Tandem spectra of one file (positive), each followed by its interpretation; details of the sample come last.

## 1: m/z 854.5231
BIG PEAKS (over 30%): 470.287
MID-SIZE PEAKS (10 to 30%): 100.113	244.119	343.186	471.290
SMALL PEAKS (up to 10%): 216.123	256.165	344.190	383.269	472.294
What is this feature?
Unassigned. Eluted at 238 s.

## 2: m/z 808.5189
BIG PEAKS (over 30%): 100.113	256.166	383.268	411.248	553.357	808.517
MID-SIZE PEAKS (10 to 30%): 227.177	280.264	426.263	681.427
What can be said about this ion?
No confident match or formula. Eluted at 263 s.

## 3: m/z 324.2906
BIG PEAKS (over 30%): 95.086 [C7H11+]	307.264 [C20H35O2+ (loss of NH3)]
MID-SIZE PEAKS (10 to 30%): 67.055 [C5H7+]	81.070 [C6H9+]	93.071 [C7H9+]	109.102 [C8H13+]	135.119	308.266
SMALL PEAKS (up to 10%): 79.054 [C6H7+]	91.054 [C7H7+]
Annotation?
Ion formula C20H38NO2+; adduct and structure open. Eluted at 290 s.

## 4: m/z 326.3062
BIG PEAKS (over 30%): 95.086 [C7H11+]	121.101 [C9H13+]	135.117 [C10H15+]	308.296 [C20H38NO+ (loss of H2O)]	309.282
MID-SIZE PEAKS (10 to 30%): 81.070 [C6H9+]	83.086 [C6H11+]	107.085 [C8H11+]	109.101 [C8H13+]	326.308 [precursor]
Best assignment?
Ion formula C20H40NO2+; adduct and structure open. Likely class: Organonitrogen compounds. Eluted at 347 s.

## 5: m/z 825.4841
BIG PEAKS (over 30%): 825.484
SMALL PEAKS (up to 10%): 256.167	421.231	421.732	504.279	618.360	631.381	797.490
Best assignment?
Unassigned. Eluted at 276 s.

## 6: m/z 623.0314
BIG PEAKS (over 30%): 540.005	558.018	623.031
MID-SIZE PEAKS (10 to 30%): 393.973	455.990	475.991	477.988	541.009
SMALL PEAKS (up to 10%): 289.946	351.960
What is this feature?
No confident match or formula. Eluted at 170 s.

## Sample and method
Source: Pyrenochaeta gentianicola
Instrument: impact HD
Preparation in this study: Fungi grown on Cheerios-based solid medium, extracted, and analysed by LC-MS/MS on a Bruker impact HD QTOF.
Material: fungal culture extract
Medium: Cheerios-based medium
Data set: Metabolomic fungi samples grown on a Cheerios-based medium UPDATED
